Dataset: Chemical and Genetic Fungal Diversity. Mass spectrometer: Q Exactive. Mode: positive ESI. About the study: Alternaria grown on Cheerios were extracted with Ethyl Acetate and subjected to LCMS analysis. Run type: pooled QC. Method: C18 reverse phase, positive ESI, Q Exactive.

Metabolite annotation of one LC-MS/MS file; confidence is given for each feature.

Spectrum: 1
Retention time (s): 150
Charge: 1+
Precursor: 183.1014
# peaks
[93.0697, 121] [C7H9+ (C3H6O3 lost)] [95.0854, 56] [C7H11+ (C3H4O3 lost)] [97.0646, 123] [C6H9O+ (C4H6O2 lost)]
[119.0854, 61] [C9H11+ (CH2O2 + H2O lost)] [121.0646, 71] [C8H9O+ (C2H6O2 lost)] [123.0438, 138] [C7H7O2+ (C3H8O lost)]
[123.0802, 133] [C8H11O+ (C2H4O2 lost)] [125.0595, 203] [C7H9O2+ (C3H6O lost)] [165.0907, 81] [C10H13O2+ (H2O lost)]
[183.1013, 999] [C10H15O3+ precursor]
Composition C10H15O3+; not identified further.

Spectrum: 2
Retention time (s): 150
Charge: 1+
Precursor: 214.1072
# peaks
[86.0962, 173] [C5H12N+] [112.0755, 226] [C6H10NO+] [128.0340, 211] [C5H6NO3+ (C5H10O lost)]
[140.0339, 857] [C6H6NO3+ (C4H10O lost)] [151.0727, 440] [172.0965, 999] [C8H14NO3+ (C2H2O lost)]
[195.0649, 176] [196.0425, 419] [196.0964, 899] [C10H14NO3+ (H2O lost)]
[214.1070, 564] [C10H16NO4+ precursor]
Composition C10H16NO4+; not identified further.

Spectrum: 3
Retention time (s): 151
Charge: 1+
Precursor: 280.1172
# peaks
[105.0698, 452] [C8H9+] [120.0806, 516] [C8H10N+] [133.0645, 531] [C9H9O+]
[148.0391, 344] [C8H6NO2+] [161.0594, 972] [C10H9O2+] [176.0703, 473] [C10H10NO2+]
[179.0700, 999] [C10H11O3+] [208.0965, 693] [C11H14NO3+ (C3H4O2 lost)] [217.0492, 377] [C12H9O4+ (C2H9NO lost)]
[261.0749, 735]
Composition C14H18NO5+; not identified further.
Structure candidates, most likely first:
  32% C=C1C(O)C2(C(=O)N1OC)C(=CCC)C=CC(=O)C2O as [M+H]+
  8% CCC=C1C=CC(=O)C(O)C12C(=O)N(OC)C1(C)OC21 as [M+H]+
  4% CC=CC1C=CC(=O)C(O)C12C(=O)N(OC)C(C)(O)C2O as [M+H-H2O]+
  56% not listed

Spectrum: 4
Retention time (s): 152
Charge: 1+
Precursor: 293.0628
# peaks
[165.0544, 850] [C9H9O3+] [189.0520, 901] [C9H10NaO3+] [193.1383, 225]
[211.0597, 980] [C10H11O5+ (C2H3NaO2 lost)] [229.0855, 126] [233.0417, 999] [C10H10NaO5+ (C2H4O2 lost)]
[257.0804, 589] [269.0102, 191] [275.0912, 218]
[293.0630, 253] [C12H14NaO7+ precursor]
C12H14NaO7+; most likely C12H14O7 as [M+Na]+. No structure assigned.

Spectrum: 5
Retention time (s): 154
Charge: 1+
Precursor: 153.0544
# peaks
[79.0541, 999] [C6H7+ (C2H2O3 lost)] [93.0334, 171] [C6H5O+ (C2H4O2 lost)] [97.0647, 151] [C6H9O+ (C2O2 lost)]
[107.0490, 975] [C7H7O+ (CH2O2 lost)] [110.0599, 258] [111.0439, 461] [C6H7O2+ (C2H2O lost)]
[121.0282, 559] [C7H5O2+ (CH4O lost)] [125.0596, 447] [C7H9O2+ (CO lost)] [135.0439, 265] [C8H7O2+ (H2O lost)]
[153.0544, 336] [C8H9O3+ precursor]
Composition C8H9O3+; not identified further.

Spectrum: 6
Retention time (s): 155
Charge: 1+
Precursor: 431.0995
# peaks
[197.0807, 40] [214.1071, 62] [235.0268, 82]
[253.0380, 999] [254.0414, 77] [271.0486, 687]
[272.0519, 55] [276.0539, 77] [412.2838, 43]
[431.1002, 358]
No confident match or formula.

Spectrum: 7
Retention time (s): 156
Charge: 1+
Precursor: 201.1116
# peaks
[79.0541, 352] [C6H7+] [109.1011, 354] [C8H13+ (C2H4O4 lost)] [113.0231, 446] [C5H5O3+ (C5H12O lost)]
[119.0854, 467] [C9H11+ (CH6O4 lost)] [122.1043, 484] [137.0959, 660] [C9H13O+ (CH2O2 + H2O lost)]
[155.1064, 999] [C9H15O2+ (CH2O2 lost)] [165.0908, 922] [C10H13O2+ (2 H2O lost)] [183.1015, 940] [C10H15O3+ (H2O lost)]
[201.1130, 330] [C10H17O4+ precursor]
Composition C10H17O4+; not identified further.

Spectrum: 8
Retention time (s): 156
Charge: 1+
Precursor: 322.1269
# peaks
[133.0646, 423] [C9H9O+] [147.0802, 310] [C10H11O+] [151.0388, 304] [C8H7O3+]
[161.0595, 999] [C10H9O2+] [178.0856, 301] [C10H12NO2+] [187.0751, 296] [C12H11O2+]
[189.0909, 352] [C12H13O2+] [202.0862, 350] [C12H12NO2+] [208.0965, 563] [C11H14NO3+]
[248.0914, 451] [C13H14NO4+ (C3H6O2 lost)]
Composition C16H20NO6+; not identified further.

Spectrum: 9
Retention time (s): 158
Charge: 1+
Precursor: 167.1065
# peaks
[79.0541, 598] [C6H7+ (C4H8O2 lost)] [81.0698, 276] [C6H9+ (C4H6O2 lost)] [93.0698, 540] [C7H9+ (C3H6O2 lost)]
[107.0854, 803] [C8H11+ (C2H4O2 lost)] [121.1010, 883] [C9H13+ (CH2O2 lost)] [123.0802, 357] [C8H11O+ (C2H4O lost)]
[125.0595, 394] [C7H9O2+ (C3H6 lost)] [131.0853, 219] [C10H11+ (2 H2O lost)] [149.0959, 607] [C10H13O+ (H2O lost)]
[167.1063, 999] [C10H15O2+ precursor]
Composition C10H15O2+; not identified further.

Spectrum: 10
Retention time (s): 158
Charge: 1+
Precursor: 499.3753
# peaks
[81.0698, 43] [C6H9+] [84.0807, 82] [C5H10N+] [102.0912, 698] [C5H12NO+]
[116.1068, 999] [C6H14NO+] [123.1167, 166] [C9H15+] [142.1225, 57] [C8H16NO+]
[184.1693, 101] [C11H22NO+] [198.1851, 45] [C12H24NO+] [302.1956, 84] [C15H28NO5+]
[499.3736, 919] [C27H51N2O6+ precursor]
C27H51N2O6+; most likely C27H50N2O6 as [M+H]+. No structure assigned.

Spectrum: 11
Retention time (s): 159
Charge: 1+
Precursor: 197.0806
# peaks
[81.0698, 257] [C6H9+] [95.0854, 30] [105.0698, 54]
[109.0647, 289] [C7H9O+ (C3H4O3 lost)] [123.0802, 31] [C8H11O+ (C2H2O3 lost)] [133.0646, 84] [C9H9O+ (CH2O2 + H2O lost)]
[137.0595, 732] [C8H9O2+ (C2H4O2 lost)] [151.0751, 84] [C9H11O2+ (CH2O2 lost)] [179.0701, 32] [C10H11O3+ (H2O lost)]
[197.0806, 999] [C10H13O4+ precursor]
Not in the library, but it fragments like Terrein (CCCC1CC(=O)C(=O)C1=O) offset by +42.0106 = +C2H2O. Likely C10H12O4, observed as [M+H]+. Probably an acetyl group added; the site is not known. Treat the relationship as a lead only.

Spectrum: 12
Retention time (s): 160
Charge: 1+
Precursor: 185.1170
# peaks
[67.0542, 257] [C5H7+] [79.0541, 141] [C6H7+] [81.0698, 999] [C6H9+]
[93.0698, 174] [C7H9+ (C3H8O3 lost)] [121.1010, 928] [C9H13+ (CH2O2 + H2O lost)] [123.1166, 330] [C9H15+ (CH2O3 lost)]
[125.0595, 113] [C7H9O2+ (C3H8O lost)] [149.0958, 198] [C10H13O+ (2 H2O lost)] [167.1064, 615] [C10H15O2+ (H2O lost)]
[185.1170, 771] [C10H17O3+ precursor]
Composition C10H17O3+; not identified further.

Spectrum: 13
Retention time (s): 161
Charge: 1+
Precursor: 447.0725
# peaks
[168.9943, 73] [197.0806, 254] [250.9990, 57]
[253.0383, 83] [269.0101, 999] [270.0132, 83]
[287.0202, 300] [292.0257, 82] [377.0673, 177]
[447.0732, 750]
Not annotated.

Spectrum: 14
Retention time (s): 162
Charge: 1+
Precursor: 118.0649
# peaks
[53.0389, 107] [C4H5+ (C4H3N lost)] [59.0731, 14] [65.0386, 47] [C5H5+ (C3H3N lost)]
[72.0807, 94] [77.0384, 21] [91.0541, 999] [C7H7+ (HCN lost)]
[95.0490, 274] [105.0446, 61] [115.0540, 40]
[118.0650, 821]
Composition C8H8N+; not identified further.

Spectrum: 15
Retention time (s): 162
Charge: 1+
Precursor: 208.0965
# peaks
[55.0545, 327] [C4H7+] [101.0596, 665] [C5H9O2+] [108.0442, 999] [C6H6NO+]
[120.0806, 425] [C8H10N+ (C3H4O3 lost)] [122.0598, 333] [C7H8NO+ (C4H6O2 lost)] [148.0754, 243] [C9H10NO+ (C2H4O2 lost)]
[150.0911, 227] [C9H12NO+ (C2H2O2 lost)] [162.0909, 220] [C10H12NO+ (CH2O2 lost)] [180.1016, 611] [C10H14NO2+ (CO lost)]
[208.0965, 406] [C11H14NO3+ precursor]
Composition C11H14NO3+; not identified further.

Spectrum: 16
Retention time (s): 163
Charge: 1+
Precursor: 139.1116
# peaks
[69.0698, 118] [C5H9+ (C4H6O lost)] [79.0541, 180] [C6H7+ (C3H8O lost)] [81.0698, 734] [C6H9+ (C3H6O lost)]
[83.0490, 261] [C5H7O+ (C4H8 lost)] [93.0698, 413] [C7H9+ (C2H6O lost)] [95.0854, 205] [C7H11+ (C2H4O lost)]
[97.0647, 270] [C6H9O+ (C3H6 lost)] [121.0282, 463] [121.1010, 441] [C9H13+ (H2O lost)]
[139.1115, 999] [C9H15O+ precursor]
Composition C9H15O+; not identified further.

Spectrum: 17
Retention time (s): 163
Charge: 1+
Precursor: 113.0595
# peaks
[67.0543, 281] [C5H7+ (CH2O2 lost)] [68.0495, 73] [69.0335, 574] [C4H5O+ (C2H4O lost)]
[70.0287, 122] [71.0491, 152] [C4H7O+ (C2H2O lost)] [72.0443, 66]
[95.0490, 166] [C6H7O+ (H2O lost)] [96.0079, 77] [96.0806, 91]
[113.0595, 999] [C6H9O2+ precursor]
Composition C6H9O2+; not identified further.

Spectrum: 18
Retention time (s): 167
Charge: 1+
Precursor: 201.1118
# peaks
[93.0697, 210] [C7H9+] [113.0231, 656] [C5H5O3+ (C5H12O lost)] [119.0853, 269] [C9H11+ (CH6O4 lost)]
[122.1043, 300] [137.0959, 333] [C9H13O+ (CH2O2 + H2O lost)] [155.1064, 400] [C9H15O2+ (CH2O2 lost)]
[157.0493, 261] [C7H9O4+ (C3H8 lost)] [158.0526, 590] [165.0907, 635] [C10H13O2+ (2 H2O lost)]
[183.1015, 999] [C10H15O3+ (H2O lost)]
Composition C10H17O4+; not identified further.

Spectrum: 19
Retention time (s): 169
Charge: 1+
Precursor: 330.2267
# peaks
[72.0807, 18] [76.0756, 102] [C3H10NO+] [81.0698, 69] [C6H9+]
[84.0807, 46] [C5H10N+] [115.0388, 51] [C5H7O3+] [116.1068, 999] [C6H14NO+]
[117.1102, 31] [123.1166, 270] [C9H15+] [142.1224, 43] [C8H16NO+]
[330.2268, 523] [C17H32NO5+ precursor]
C17H32NO5+; most likely C17H31NO5 as [M+H]+. No structure assigned.
Structure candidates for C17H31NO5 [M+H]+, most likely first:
  9% COCCN1C(C)(C)CC(OC(=O)CCCC(=O)O)CC1(C)C (in silico)
  6% COCCN1C(C)(C)CC(OC(=O)CCC(=O)OC)CC1(C)C (in silico)
  85% not listed

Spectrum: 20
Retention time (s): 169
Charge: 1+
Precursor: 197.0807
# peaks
[81.0698, 221] [C6H9+] [105.0698, 43] [109.0646, 251] [C7H9O+ (C3H4O3 lost)]
[133.0646, 76] [C9H9O+ (CH2O2 + H2O lost)] [137.0595, 676] [C8H9O2+ (C2H4O2 lost)] [138.0629, 31]
[151.0751, 79] [C9H11O2+ (CH2O2 lost)] [152.1067, 60] [179.0700, 47] [C10H11O3+ (H2O lost)]
[197.0806, 999] [C10H13O4+ precursor]
Level 3: related to the [M+H]+ ion of Terrein, CCCC1CC(=O)C(=O)C1=O, with +C2H2O (+42.0106 Da). That gives C10H12O4 ([M+H]+). Likely change: an acetyl group added. Treat the relationship as a lead only.
